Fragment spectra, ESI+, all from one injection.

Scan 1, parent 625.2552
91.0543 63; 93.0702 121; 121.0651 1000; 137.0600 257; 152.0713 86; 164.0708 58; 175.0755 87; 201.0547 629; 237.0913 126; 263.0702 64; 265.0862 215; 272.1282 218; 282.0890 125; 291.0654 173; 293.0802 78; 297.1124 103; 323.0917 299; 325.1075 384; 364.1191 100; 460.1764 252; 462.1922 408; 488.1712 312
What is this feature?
Ion C36H37N2O8+, likely [M+H]+ of C36H36N2O8; structure open. (p = 0.94). tR 563 s.
Peaks:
m/z 488.1712 C28H26NO7+
m/z 462.1922 C27H28NO6+
m/z 460.1764 C27H26NO6+
m/z 364.1191 C21H18NO5+
m/z 325.1075 C19H17O5+
m/z 323.0917 C19H15O5+
m/z 297.1124 C18H17O4+
m/z 293.0802 C18H13O4+
m/z 291.0654 C18H11O4+
m/z 282.0890 C17H14O4+•
m/z 272.1282 C16H18NO3+
m/z 265.0862 C17H13O3+
m/z 263.0702 C17H11O3+
m/z 237.0913 C16H13O2+
m/z 201.0547 C12H9O3+
m/z 175.0755 C11H11O2+
m/z 164.0708 C9H10NO2+
m/z 152.0713 C8H10NO2+
m/z 137.0600 C8H9O2+
m/z 121.0651 C8H9O+
m/z 93.0702 C7H9+
m/z 91.0543 C7H7+
Candidates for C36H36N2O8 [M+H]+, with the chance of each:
0.10 Cannabisin D, COc1cc(C2c3cc(O)c(OC)cc3C=C(C(=O)NCCc3ccc(O)cc3)C2C(=O)NCCc2ccc(O)cc2)ccc1O
0.09 Grossamide or its isomer, COc1cc(C2Oc3c(OC)cc(C=CC(=O)NCCc4ccc(O)cc4)cc3C2C(=O)NCCc2ccc(O)cc2)ccc1O
0.05 Heliotropamide, COc1cc(C=C2C(=O)N(CCc3ccc(O)cc3)C(c3ccc(O)c(OC)c3)C2C(=O)NCCc2ccc(O)cc2)ccc1O
0.05 COc1cc(C=C(C(=O)NCCc2ccc(O)cc2)C(=Cc2ccc(O)c(OC)c2)C(=O)NCCc2ccc(O)cc2)ccc1O
0.05 COc1cc(C2c3cc(O)c(OC)cc3C(=CC(=O)NCCc3ccc(O)cc3)C2C(=O)NCCc2ccc(O)cc2)ccc1O
0.66 not listed

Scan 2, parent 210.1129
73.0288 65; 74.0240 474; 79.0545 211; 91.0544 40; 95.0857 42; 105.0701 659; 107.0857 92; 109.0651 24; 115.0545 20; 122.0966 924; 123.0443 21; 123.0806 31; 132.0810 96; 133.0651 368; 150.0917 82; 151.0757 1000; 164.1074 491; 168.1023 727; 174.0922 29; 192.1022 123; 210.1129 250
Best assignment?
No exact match. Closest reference: N-acetylphenylalanine, CC(=O)NC(Cc1ccccc1)C(=O)O ([M+H]+ 208.0968), shifted by +2.0157 (+H2). Formula C11H15NO3, [M+H]+. Treat the relationship as a lead only. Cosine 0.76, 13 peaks. tR 568 s.
Peaks:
m/z 210.1129 C11H16NO3+ (precursor)
m/z 192.1022 C11H14NO2+ loss of H2O
m/z 168.1023 C9H14NO2+ loss of C2H2O
m/z 164.1074 C10H14NO+ loss of CH2O2
m/z 151.0757 C9H11O2+ loss of C2H5NO
m/z 133.0651 C9H9O+ loss of C2H7NO2
m/z 122.0966 C8H12N+ loss of C3H4O3
m/z 109.0651 C7H9O+
m/z 105.0701 C8H9+
m/z 95.0857 C7H11+
m/z 91.0544 C7H7+
m/z 79.0545 C6H7+

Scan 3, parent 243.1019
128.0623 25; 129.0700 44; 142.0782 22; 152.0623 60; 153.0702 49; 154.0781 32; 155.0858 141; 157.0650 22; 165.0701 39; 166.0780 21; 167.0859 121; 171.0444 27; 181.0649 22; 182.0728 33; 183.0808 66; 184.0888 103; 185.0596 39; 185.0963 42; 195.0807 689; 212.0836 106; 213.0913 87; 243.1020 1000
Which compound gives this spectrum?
Ion formula C15H15O3+; adduct and structure open. (p = 0.99). tR 575 s.
Peaks:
m/z 243.1020 C15H15O3+ (precursor)
m/z 213.0913 C14H13O2+ loss of CH2O
m/z 212.0836 C14H12O2+•
m/z 195.0807 C14H11O+ loss of CH4O2
m/z 185.0963 C13H13O+ loss of C2H2O2
m/z 185.0596 C12H9O2+ loss of C3H6O
m/z 184.0888 C13H12O+•
m/z 183.0808 C13H11O+ loss of C2H4O2
m/z 167.0859 C13H11+ loss of C2H4O3
m/z 165.0701 C13H9+ loss of C2H6O3
m/z 155.0858 C12H11+ loss of C3H4O3
m/z 153.0702 C12H9+ loss of C3H6O3
m/z 129.0700 C10H9+

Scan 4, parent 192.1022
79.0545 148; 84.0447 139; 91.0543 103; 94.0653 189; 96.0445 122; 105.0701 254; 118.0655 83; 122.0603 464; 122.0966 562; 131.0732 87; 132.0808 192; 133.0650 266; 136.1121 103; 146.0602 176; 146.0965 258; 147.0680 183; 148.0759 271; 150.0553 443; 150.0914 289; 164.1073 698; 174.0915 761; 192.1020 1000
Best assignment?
Ion formula C11H14NO2+; adduct and structure open. (p = 0.97). tR 570 s.
Peaks:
m/z 192.1020 C11H14NO2+ (precursor)
m/z 174.0915 C11H12NO+ loss of H2O
m/z 164.1073 C10H14NO+ loss of CO
m/z 150.0914 C9H12NO+ loss of C2H2O
m/z 150.0553 C8H8NO2+ loss of C3H6
m/z 148.0759 C9H10NO+ loss of C2H4O
m/z 147.0680 C9H9NO+•
m/z 146.0965 C10H12N+ loss of CH2O2
m/z 146.0602 C9H8NO+ loss of C2H6O
m/z 136.1121 C9H14N+ loss of C2O2
m/z 133.0650 C9H9O+ loss of C2H5NO
m/z 132.0808 C9H10N+ loss of C2H4O2
m/z 131.0732 C9H9N+•
m/z 122.0966 C8H12N+ loss of C3H2O2
m/z 122.0603 C7H8NO+ loss of C4H6O
m/z 118.0655 C8H8N+ loss of C3H6O2
m/z 105.0701 C8H9+ loss of C3H5NO2
m/z 96.0445 C5H6NO+ loss of C6H8O
m/z 94.0653 C6H8N+ loss of C5H6O2
m/z 91.0543 C7H7+
m/z 84.0447 C4H6NO+
m/z 79.0545 C6H7+

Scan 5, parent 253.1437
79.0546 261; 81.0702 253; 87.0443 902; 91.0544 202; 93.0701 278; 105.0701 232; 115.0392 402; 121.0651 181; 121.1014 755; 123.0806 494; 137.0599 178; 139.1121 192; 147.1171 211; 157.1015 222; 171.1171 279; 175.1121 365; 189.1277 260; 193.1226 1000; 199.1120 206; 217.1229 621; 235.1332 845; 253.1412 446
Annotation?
Ion formula C14H21O4+; adduct and structure open. (p = 1.00). tR 574 s.
Peaks:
m/z 253.1412 C14H21O4+ (precursor)
m/z 235.1332 C14H19O3+ loss of H2O
m/z 217.1229 C14H17O2+ loss of 2 H2O
m/z 199.1120 C14H15O+ loss of 3 H2O
m/z 193.1226 C12H17O2+ loss of C2H4O2
m/z 189.1277 C13H17O+ loss of CH2O2 + H2O
m/z 175.1121 C12H15O+ loss of C2H6O3
m/z 171.1171 C13H15+ loss of CH6O4
m/z 157.1015 C12H13+ loss of C2H8O4
m/z 147.1171 C11H15+
m/z 139.1121 C9H15O+
m/z 137.0599 C8H9O2+
m/z 123.0806 C8H11O+
m/z 121.1014 C9H13+
m/z 121.0651 C8H9O+
m/z 115.0392 C5H7O3+
m/z 105.0701 C8H9+
m/z 93.0701 C7H9+
m/z 91.0544 C7H7+
m/z 87.0443 C4H7O2+
m/z 81.0702 C6H9+
m/z 79.0546 C6H7+

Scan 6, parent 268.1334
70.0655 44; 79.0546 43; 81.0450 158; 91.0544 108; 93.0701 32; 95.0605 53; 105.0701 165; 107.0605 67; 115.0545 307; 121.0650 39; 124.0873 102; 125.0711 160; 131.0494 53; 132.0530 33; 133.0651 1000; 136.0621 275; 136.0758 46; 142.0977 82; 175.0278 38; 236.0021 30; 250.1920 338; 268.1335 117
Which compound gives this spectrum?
Ion formula C17H18NO2+; adduct and structure open. (p = 0.97). tR 573 s.
Peaks:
m/z 268.1335 C17H18NO2+ (precursor)
m/z 136.0758 C8H10NO+
m/z 133.0651 C9H9O+
m/z 131.0494 C9H7O+
m/z 115.0545 C9H7+
m/z 105.0701 C8H9+
m/z 91.0544 C7H7+
m/z 79.0546 C6H7+
m/z 70.0655 C4H8N+

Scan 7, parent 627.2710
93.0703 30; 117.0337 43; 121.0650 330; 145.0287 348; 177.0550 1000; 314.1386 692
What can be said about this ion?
Ion formula C36H39N2O8+; adduct and structure open. Likely class: Phenols. (p = 1.00). tR 562 s.
Peaks:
m/z 314.1386 C18H20NO4+
m/z 177.0550 C10H9O3+
m/z 145.0287 C9H5O2+
m/z 121.0650 C8H9O+
m/z 117.0337 C8H5O+

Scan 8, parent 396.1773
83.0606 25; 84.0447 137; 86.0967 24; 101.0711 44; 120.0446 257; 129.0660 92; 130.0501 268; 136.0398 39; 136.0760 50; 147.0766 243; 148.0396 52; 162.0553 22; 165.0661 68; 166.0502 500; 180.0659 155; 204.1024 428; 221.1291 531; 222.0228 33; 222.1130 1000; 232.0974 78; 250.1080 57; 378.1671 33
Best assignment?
Ion C18H26N3O7+, likely [M+H]+ of C18H25N3O7; structure open. (p = 0.97). tR 572 s.
Peaks:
m/z 250.1080 C13H16NO4+
m/z 232.0974 C13H14NO3+
m/z 222.1130 C12H16NO3+
m/z 221.1291 C12H17N2O2+
m/z 204.1024 C12H14NO2+
m/z 180.0659 C9H10NO3+
m/z 166.0502 C8H8NO3+
m/z 165.0661 C8H9N2O2+
m/z 148.0396 C8H6NO2+
m/z 147.0766 C5H11N2O3+
m/z 136.0760 C8H10NO+
m/z 130.0501 C5H8NO3+
m/z 129.0660 C5H9N2O2+
m/z 120.0446 C7H6NO+
m/z 101.0711 C4H9N2O+
m/z 84.0447 C4H6NO+

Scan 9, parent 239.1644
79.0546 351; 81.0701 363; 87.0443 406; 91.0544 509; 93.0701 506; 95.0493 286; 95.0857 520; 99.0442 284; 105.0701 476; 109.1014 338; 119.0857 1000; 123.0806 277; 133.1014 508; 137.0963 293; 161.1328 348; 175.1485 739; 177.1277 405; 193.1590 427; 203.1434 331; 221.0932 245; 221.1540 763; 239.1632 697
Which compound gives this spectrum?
Ion formula C14H23O3+; adduct and structure open. (p = 1.00). tR 561 s.
Peaks:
m/z 239.1632 C14H23O3+ (precursor)
m/z 221.1540 C14H21O2+ loss of H2O
m/z 203.1434 C14H19O+ loss of 2 H2O
m/z 193.1590 C13H21O+ loss of CH2O2
m/z 177.1277 C12H17O+ loss of C2H6O2
m/z 175.1485 C13H19+ loss of CH2O2 + H2O
m/z 161.1328 C12H17+ loss of C2H6O3
m/z 137.0963 C9H13O+
m/z 133.1014 C10H13+
m/z 123.0806 C8H11O+
m/z 119.0857 C9H11+
m/z 109.1014 C8H13+
m/z 105.0701 C8H9+
m/z 99.0442 C5H7O2+
m/z 95.0857 C7H11+
m/z 95.0493 C6H7O+
m/z 93.0701 C7H9+
m/z 91.0544 C7H7+
m/z 87.0443 C4H7O2+
m/z 81.0701 C6H9+
m/z 79.0546 C6H7+

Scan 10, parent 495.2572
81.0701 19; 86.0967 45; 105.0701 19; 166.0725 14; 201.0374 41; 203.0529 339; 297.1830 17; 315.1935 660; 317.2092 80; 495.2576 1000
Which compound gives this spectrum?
Ion C24H40NaO9+, likely [M+Na]+ of C24H40O9; structure open. (p = 0.95). tR 560 s.
Peaks:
m/z 495.2576 C24H40NaO9+ (precursor)
m/z 317.2092 C18H30NaO3+
m/z 315.1935 C18H28NaO3+
m/z 203.0529 C6H12NaO6+
m/z 201.0374 C6H10NaO6+

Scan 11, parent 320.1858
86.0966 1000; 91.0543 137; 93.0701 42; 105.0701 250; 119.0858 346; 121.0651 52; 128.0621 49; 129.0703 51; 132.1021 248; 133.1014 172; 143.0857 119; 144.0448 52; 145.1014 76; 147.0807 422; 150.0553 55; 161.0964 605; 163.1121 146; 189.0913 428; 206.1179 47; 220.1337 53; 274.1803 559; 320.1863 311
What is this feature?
Level 3: related to the [M+H]+ ion of JA-L-Ile, CCC=CCC1C(=O)CCC1CC(=O)NC(C(=O)O)C(C)CC, with -H4 (-4.0313 Da). Likely C18H25NO4, observed as [M+H]+. The link is tentative. tR 567 s.
Peaks:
m/z 320.1863 C18H26NO4+ (precursor)
m/z 274.1803 C17H24NO2+ loss of CH2O2
m/z 206.1179 C12H16NO2+
m/z 189.0913 C12H13O2+
m/z 161.0964 C11H13O+
m/z 147.0807 C10H11O+
m/z 143.0857 C11H11+
m/z 133.1014 C10H13+
m/z 132.1021 C6H14NO2+
m/z 129.0703 C10H9+
m/z 119.0858 C9H11+
m/z 105.0701 C8H9+
m/z 93.0701 C7H9+
m/z 91.0543 C7H7+
m/z 86.0966 C5H12N+

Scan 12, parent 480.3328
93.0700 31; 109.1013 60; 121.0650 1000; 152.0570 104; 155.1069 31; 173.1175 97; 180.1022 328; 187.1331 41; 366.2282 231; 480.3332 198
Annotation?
Ion formula C27H46NO6+; adduct and structure open. (p = 0.99). tR 557 s.
Peaks:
m/z 480.3332 C27H46NO6+ (precursor)
m/z 366.2282 C20H32NO5+
m/z 187.1331 C10H19O3+
m/z 180.1022 C10H14NO2+
m/z 173.1175 C9H17O3+
m/z 121.0650 C8H9O+
m/z 109.1013 C8H13+

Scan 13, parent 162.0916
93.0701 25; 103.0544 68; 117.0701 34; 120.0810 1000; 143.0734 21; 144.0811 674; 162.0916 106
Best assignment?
Ion formula C10H12NO+; adduct and structure open. May be an in-source fragment. (p = 1.00). tR 560 s.
Peaks:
m/z 162.0916 C10H12NO+ (precursor)
m/z 144.0811 C10H10N+ loss of H2O
m/z 120.0810 C8H10N+ loss of C2H2O
m/z 103.0544 C8H7+ loss of C2H5NO

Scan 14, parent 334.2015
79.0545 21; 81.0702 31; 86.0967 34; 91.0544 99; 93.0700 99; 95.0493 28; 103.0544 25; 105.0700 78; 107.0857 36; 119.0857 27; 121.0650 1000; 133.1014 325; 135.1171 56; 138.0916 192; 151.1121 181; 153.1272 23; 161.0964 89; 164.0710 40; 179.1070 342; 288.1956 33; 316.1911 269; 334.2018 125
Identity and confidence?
Ion C19H28NO4+, likely [M+H]+ of C19H27NO4; structure open. Likely class: Phenols. (p = 0.89). tR 581 s.
Peaks:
m/z 334.2018 C19H28NO4+ (precursor)
m/z 316.1911 C19H26NO3+ loss of H2O
m/z 179.1070 C11H15O2+
m/z 161.0964 C11H13O+
m/z 151.1121 C10H15O+
m/z 138.0916 C8H12NO+
m/z 135.1171 C10H15+
m/z 133.1014 C10H13+
m/z 121.0650 C8H9O+
m/z 105.0700 C8H9+
m/z 93.0700 C7H9+
m/z 91.0544 C7H7+

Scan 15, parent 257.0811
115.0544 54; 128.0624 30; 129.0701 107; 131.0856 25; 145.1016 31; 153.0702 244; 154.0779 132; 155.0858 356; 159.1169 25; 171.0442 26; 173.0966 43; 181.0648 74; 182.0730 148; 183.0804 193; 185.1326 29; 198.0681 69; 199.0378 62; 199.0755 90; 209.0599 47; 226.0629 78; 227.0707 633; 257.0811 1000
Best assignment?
Ion formula C15H13O4+; adduct and structure open. (p = 0.99). tR 572 s.
Peaks:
m/z 257.0811 C15H13O4+ (precursor)
m/z 227.0707 C14H11O3+ loss of CH2O
m/z 226.0629 C14H10O3+•
m/z 209.0599 C14H9O2+ loss of CH4O2
m/z 199.0755 C13H11O2+ loss of C2H2O2
m/z 198.0681 C13H10O2+•
m/z 183.0804 C13H11O+ loss of C2H2O3
m/z 182.0730 C13H10O+•
m/z 181.0648 C13H9O+ loss of C2H4O3
m/z 173.0966 C12H13O+ loss of C3O3
m/z 171.0442 C11H7O2+ loss of C4H6O2
m/z 155.0858 C12H11+
m/z 154.0779 C12H10+•
m/z 153.0702 C12H9+
m/z 129.0701 C10H9+
m/z 115.0544 C9H7+

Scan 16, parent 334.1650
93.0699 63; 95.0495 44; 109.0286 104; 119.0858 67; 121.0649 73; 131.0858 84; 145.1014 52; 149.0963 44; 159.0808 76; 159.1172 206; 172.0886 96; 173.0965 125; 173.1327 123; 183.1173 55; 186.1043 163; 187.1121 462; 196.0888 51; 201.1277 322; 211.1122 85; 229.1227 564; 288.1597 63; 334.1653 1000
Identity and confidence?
Ion C18H24NO5+, likely [M+H]+ of C18H23NO5; structure open. Likely class: Prenol lipids. (p = 0.93). tR 565 s.
Peaks:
m/z 334.1653 C18H24NO5+ (precursor)
m/z 288.1597 C17H22NO3+ loss of CH2O2
m/z 229.1227 C15H17O2+
m/z 211.1122 C15H15O+
m/z 201.1277 C14H17O+
m/z 187.1121 C13H15O+
m/z 186.1043 C13H14O+•
m/z 183.1173 C14H15+
m/z 173.1327 C13H17+
m/z 173.0965 C12H13O+
m/z 172.0886 C12H12O+•
m/z 159.1172 C12H15+
m/z 159.0808 C11H11O+
m/z 149.0963 C10H13O+
m/z 145.1014 C11H13+
m/z 131.0858 C10H11+
m/z 121.0649 C8H9O+
m/z 119.0858 C9H11+
m/z 109.0286 C6H5O2+
m/z 95.0495 C6H7O+
m/z 93.0699 C7H9+

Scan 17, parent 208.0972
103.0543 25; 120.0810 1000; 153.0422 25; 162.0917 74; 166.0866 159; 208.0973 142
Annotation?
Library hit: N-acetylphenylalanine; C11H13NO3; [M+H]+; C(Cc1ccccc1)(NC(C)=O)C(=O)O. Stereochemistry is not determined. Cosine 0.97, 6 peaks. tR 560 s.
Peaks:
m/z 208.0973 C11H14NO3+ (precursor)
m/z 166.0866 C9H12NO2+ loss of C2H2O
m/z 162.0917 C10H12NO+ loss of CH2O2
m/z 120.0810 C8H10N+ phenylalanine immonium
m/z 103.0543 C8H7+

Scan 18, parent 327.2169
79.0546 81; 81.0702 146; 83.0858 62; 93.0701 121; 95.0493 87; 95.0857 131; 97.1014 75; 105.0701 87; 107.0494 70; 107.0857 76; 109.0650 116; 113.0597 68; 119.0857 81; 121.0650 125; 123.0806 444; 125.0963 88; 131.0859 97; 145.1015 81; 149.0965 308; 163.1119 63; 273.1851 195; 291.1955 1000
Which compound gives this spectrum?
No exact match. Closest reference: FA 18:2;O3 ([M+H-H2O]+ 311.2217), shifted by +15.9949 (+O). Ion formula C18H31O5+. Most simply an extra oxygen (hydroxylated or oxidized form), position undetermined. The scaffold is a hypothesis. tR 566 s.
Peaks:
m/z 291.1955 C18H27O3+ loss of 2 H2O
m/z 273.1851 C18H25O2+ loss of 3 H2O
m/z 163.1119 C11H15O+
m/z 149.0965 C10H13O+
m/z 145.1015 C11H13+
m/z 131.0859 C10H11+
m/z 125.0963 C8H13O+
m/z 123.0806 C8H11O+
m/z 121.0650 C8H9O+
m/z 119.0857 C9H11+
m/z 113.0597 C6H9O2+
m/z 109.0650 C7H9O+
m/z 107.0857 C8H11+
m/z 107.0494 C7H7O+
m/z 105.0701 C8H9+
m/z 97.1014 C7H13+
m/z 95.0857 C7H11+
m/z 95.0493 C6H7O+
m/z 93.0701 C7H9+
m/z 83.0858 C6H11+
m/z 81.0702 C6H9+
m/z 79.0546 C6H7+

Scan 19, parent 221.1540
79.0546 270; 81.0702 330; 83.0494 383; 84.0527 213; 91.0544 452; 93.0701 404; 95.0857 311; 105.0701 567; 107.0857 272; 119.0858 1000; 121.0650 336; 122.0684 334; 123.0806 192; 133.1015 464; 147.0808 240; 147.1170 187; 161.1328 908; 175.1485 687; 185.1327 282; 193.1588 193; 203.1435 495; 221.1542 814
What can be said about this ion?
Ion formula C14H21O2+; adduct and structure open. (p = 1.00). tR 561 s.
Peaks:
m/z 221.1542 C14H21O2+ (precursor)
m/z 203.1435 C14H19O+ loss of H2O
m/z 193.1588 C13H21O+ loss of CO
m/z 185.1327 C14H17+ loss of 2 H2O
m/z 175.1485 C13H19+ loss of CH2O2
m/z 161.1328 C12H17+ loss of C2H4O2
m/z 147.1170 C11H15+ loss of C3H6O2
m/z 147.0808 C10H11O+ loss of C4H10O
m/z 133.1015 C10H13+ loss of C4H8O2
m/z 123.0806 C8H11O+ loss of C6H10O
m/z 121.0650 C8H9O+
m/z 119.0858 C9H11+
m/z 107.0857 C8H11+
m/z 105.0701 C8H9+
m/z 95.0857 C7H11+
m/z 93.0701 C7H9+
m/z 91.0544 C7H7+
m/z 83.0494 C5H7O+
m/z 81.0702 C6H9+
m/z 79.0546 C6H7+

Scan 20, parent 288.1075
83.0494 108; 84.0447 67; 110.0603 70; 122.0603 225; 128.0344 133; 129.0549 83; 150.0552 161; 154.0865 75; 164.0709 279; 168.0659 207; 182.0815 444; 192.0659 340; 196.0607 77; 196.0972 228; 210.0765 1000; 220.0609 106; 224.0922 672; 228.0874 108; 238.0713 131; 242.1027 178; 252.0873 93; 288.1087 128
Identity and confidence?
Ion C12H18NO7+, likely [M+H]+ of C12H17NO7; structure open. Likely class: Carboxylic acids and derivatives. (p = 0.85). tR 564 s.
Peaks:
m/z 288.1087 C12H18NO7+ (precursor)
m/z 252.0873 C12H14NO5+ loss of 2 H2O
m/z 242.1027 C11H16NO5+ loss of CH2O2
m/z 238.0713 C11H12NO5+ loss of CH6O2
m/z 228.0874 C10H14NO5+ loss of C2H4O2
m/z 224.0922 C11H14NO4+ loss of CH2O2 + H2O
m/z 220.0609 C11H10NO4+ loss of CH8O3
m/z 210.0765 C10H12NO4+ loss of C2H6O3
m/z 196.0972 C10H14NO3+ loss of C2H4O4
m/z 196.0607 C9H10NO4+ loss of C3H8O3
m/z 192.0659 C10H10NO3+ loss of C2H8O4
m/z 182.0815 C9H12NO3+
m/z 168.0659 C8H10NO3+
m/z 164.0709 C9H10NO2+
m/z 154.0865 C8H12NO2+
m/z 150.0552 C8H8NO2+
m/z 129.0549 C6H9O3+
m/z 128.0344 C5H6NO3+
m/z 122.0603 C7H8NO+
m/z 110.0603 C6H8NO+
m/z 84.0447 C4H6NO+
m/z 83.0494 C5H7O+

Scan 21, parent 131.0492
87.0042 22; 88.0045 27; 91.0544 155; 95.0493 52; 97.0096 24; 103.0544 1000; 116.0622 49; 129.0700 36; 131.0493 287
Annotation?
Ion formula C9H7O+; adduct and structure open. (p = 1.00). tR 566 s.
Peaks:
m/z 131.0493 C9H7O+ (precursor)
m/z 103.0544 C8H7+ loss of CO
Candidates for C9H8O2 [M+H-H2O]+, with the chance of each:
0.30 Cinnamic acid, O=C(O)C=Cc1ccccc1
0.70 not listed

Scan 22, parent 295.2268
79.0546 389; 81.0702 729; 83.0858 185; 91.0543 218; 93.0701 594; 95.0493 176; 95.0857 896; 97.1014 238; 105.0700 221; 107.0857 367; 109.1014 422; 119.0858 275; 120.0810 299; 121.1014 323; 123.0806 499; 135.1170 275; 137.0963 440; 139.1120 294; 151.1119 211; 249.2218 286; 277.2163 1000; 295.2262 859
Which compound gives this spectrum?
Level 3: C18H30O3 | [M+H]+ | FA 18:3;O or isomer. tR 571 s.
Peaks:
m/z 295.2262 C18H31O3+ (precursor)
m/z 277.2163 C18H29O2+ loss of H2O
m/z 249.2218 C17H29O+ loss of CH2O2
m/z 151.1119 C10H15O+
m/z 137.0963 C9H13O+
m/z 135.1170 C10H15+
m/z 123.0806 C8H11O+
m/z 121.1014 C9H13+
m/z 119.0858 C9H11+
m/z 109.1014 C8H13+
m/z 107.0857 C8H11+
m/z 105.0700 C8H9+
m/z 97.1014 C7H13+
m/z 95.0857 C7H11+
m/z 95.0493 C6H7O+
m/z 93.0701 C7H9+
m/z 91.0543 C7H7+
m/z 83.0858 C6H11+
m/z 81.0702 C6H9+
m/z 79.0546 C6H7+

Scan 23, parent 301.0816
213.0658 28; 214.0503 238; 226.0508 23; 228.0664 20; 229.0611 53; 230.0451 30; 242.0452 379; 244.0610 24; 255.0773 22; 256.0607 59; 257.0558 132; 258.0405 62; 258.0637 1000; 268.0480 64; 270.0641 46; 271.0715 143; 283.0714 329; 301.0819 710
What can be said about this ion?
Best ion formula, uncertain: C15H13N2O5+. (p = 0.51). tR 564 s.
Peaks:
m/z 301.0819 C15H13N2O5+ (precursor)
m/z 283.0714 C15H11N2O4+ loss of H2O
m/z 271.0715 C14H11N2O4+ loss of CH2O
m/z 258.0637 C13H10N2O4+•
m/z 258.0405 C13H8NO5+ loss of C2H5N
m/z 257.0558 C13H9N2O4+ loss of C2H4O
m/z 256.0607 C14H10NO4+ loss of CH3NO
m/z 242.0452 C13H8NO4+ loss of C2H5NO
m/z 229.0611 C12H9N2O3+ loss of C3H4O2
m/z 214.0503 C12H8NO3+ loss of C3H5NO2

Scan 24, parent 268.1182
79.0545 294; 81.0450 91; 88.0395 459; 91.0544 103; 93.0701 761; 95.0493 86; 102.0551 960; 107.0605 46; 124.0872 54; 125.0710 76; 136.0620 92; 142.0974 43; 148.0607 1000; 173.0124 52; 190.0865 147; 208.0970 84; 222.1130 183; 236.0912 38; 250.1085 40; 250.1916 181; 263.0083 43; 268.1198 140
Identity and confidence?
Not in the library, but it fragments like N-Phenylacetylglutamic acid (O=C(O)CCC(NC(=O)Cc1ccccc1)C(=O)O) offset by +2.0157 = +H2. That gives C13H17NO5 ([M+H]+). The formula is firmer than the structure. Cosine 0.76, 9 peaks. tR 558 s.
Peaks:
m/z 268.1198 C13H18NO5+ (precursor)
m/z 250.1085 C13H16NO4+ loss of H2O
m/z 236.0912 C12H14NO4+ loss of CH4O
m/z 222.1130 C12H16NO3+ loss of CH2O2
m/z 208.0970 C11H14NO3+ loss of C2H4O2
m/z 148.0607 C5H10NO4+
m/z 102.0551 C4H8NO2+
m/z 93.0701 C7H9+
m/z 91.0544 C7H7+
m/z 88.0395 C3H6NO2+

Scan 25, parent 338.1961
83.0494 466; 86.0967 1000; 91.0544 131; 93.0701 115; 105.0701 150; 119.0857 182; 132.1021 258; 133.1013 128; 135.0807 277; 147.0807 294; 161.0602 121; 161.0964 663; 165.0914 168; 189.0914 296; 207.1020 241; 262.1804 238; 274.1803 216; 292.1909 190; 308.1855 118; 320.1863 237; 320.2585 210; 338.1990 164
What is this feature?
Ion formula C18H28NO5+; adduct and structure open. (p = 1.00). tR 558 s.
Peaks:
m/z 338.1990 C18H28NO5+ (precursor)
m/z 320.1863 C18H26NO4+ loss of H2O
m/z 308.1855 C17H26NO4+ loss of CH2O
m/z 292.1909 C17H26NO3+ loss of CH2O2
m/z 274.1803 C17H24NO2+ loss of CH2O2 + H2O
m/z 262.1804 C16H24NO2+ loss of C2H4O3
m/z 207.1020 C12H15O3+
m/z 189.0914 C12H13O2+
m/z 165.0914 C10H13O2+
m/z 161.0964 C11H13O+
m/z 161.0602 C10H9O2+
m/z 147.0807 C10H11O+
m/z 135.0807 C9H11O+
m/z 133.1013 C10H13+
m/z 132.1021 C6H14NO2+
m/z 119.0857 C9H11+
m/z 105.0701 C8H9+
m/z 93.0701 C7H9+
m/z 91.0544 C7H7+
m/z 86.0967 C5H12N+
m/z 83.0494 C5H7O+
Candidates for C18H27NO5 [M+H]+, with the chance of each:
0.11 CCC(C)C(NC(=O)CC1CCC(=O)C1CC=CCC=O)C(=O)O
0.89 not listed

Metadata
Organism or sample type: Solanum lycopersicum
Instrument: Q Exactive
This injection: extract: methanol-water (1:1); material: Endocarp; method: Scherzo column, positive ESI, Q Exactive
Data set: Tomato Endophyte Positive Mode
